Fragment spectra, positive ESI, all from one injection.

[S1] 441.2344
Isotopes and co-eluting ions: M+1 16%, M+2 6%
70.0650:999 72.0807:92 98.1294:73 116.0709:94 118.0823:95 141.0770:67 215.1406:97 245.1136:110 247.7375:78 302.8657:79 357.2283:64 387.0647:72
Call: Ion C20H33N4O7+, likely [M+H]+ of C20H32N4O7; structure open. It comes off at 5.9 min. Collision energy 50.
Peak assignments: 245.1136 C10H17N2O5+ | 141.0770 C5H9N4O+ | 116.0709 C5H10NO2+ | 72.0807 C4H10N+ | 70.0650 C4H8N+

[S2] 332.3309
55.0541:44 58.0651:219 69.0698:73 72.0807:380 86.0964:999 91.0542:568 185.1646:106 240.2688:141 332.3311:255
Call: Ion C23H42N+, likely [M]+ of C23H42N; structure open. Class: Benzene and substituted derivatives. It comes off at 6.0 min. Collision energy 50.
Peak assignments: 332.3311 C23H42N+ (precursor) | 240.2688 C16H34N+ | 91.0542 C7H7+ | 86.0964 C5H12N+ | 72.0807 C4H10N+ | 69.0698 C5H9+ | 58.0651 C3H8N+ | 55.0541 C4H7+
Possible structures for C23H42N [M]+ (probability): benzyl-dodecyl-diethylazanium, CCCCCCCCCCCC[N+](CC)(CC)Cc1ccccc1, p=0.17 | Benzyl-dimethyl-tetradecylammonium, CCCCCCCCCCCCCC[N+](C)(C)Cc1ccccc1, p=0.07 | not listed, p=0.76

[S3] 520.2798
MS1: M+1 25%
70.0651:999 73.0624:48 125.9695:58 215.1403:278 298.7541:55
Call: Unassigned. It comes off at 6.0 min. Collision energy 50.

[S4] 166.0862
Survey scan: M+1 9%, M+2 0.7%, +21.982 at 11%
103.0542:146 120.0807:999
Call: [M+H]+ of Phenylalanine (C9H11NO2); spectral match. NC(Cc1ccccc1)C(=O)O. Belongs to Organic acids and derivatives / Carboxylic acids and derivatives. It comes off at 6.0 min. Collision energy 50.
Peak assignments: 120.0807 C8H10N+ | 103.0542 C8H7+

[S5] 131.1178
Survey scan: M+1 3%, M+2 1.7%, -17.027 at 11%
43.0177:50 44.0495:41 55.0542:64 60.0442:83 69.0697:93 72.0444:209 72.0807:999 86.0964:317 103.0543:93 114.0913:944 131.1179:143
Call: Ion C6H15N2O+, likely [M+H]+ of C6H14N2O; structure open. Class: Carboxylic acids and derivatives. It comes off at 6.0 min. Collision energy 50.
Peak assignments: 131.1179 C6H15N2O+ (precursor) | 114.0913 C6H12NO+ | 86.0964 C5H12N+ | 72.0807 C4H10N+ | 72.0444 C3H6NO+ | 69.0697 C5H9+ | 60.0442 C2H6NO+ | 55.0542 C4H7+ | 44.0495 C2H6N+ | 43.0177 C2H3O+
Possible structures for C6H14N2O [M+H]+ (probability): N-acetylputrescine, CC(=O)NCCCCN, p=0.12 | N-(5-aminopentyl)formamide, NCCCCCNC=O, p=0.04 | not listed, p=0.84

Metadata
Species: Escherichia coli
Instrument: Thermo Orbitrap Exploris 240
Strain: clinical isolate
Time: 2 h
Dose: 4x MIC
Material: culture supernatant
Dataset: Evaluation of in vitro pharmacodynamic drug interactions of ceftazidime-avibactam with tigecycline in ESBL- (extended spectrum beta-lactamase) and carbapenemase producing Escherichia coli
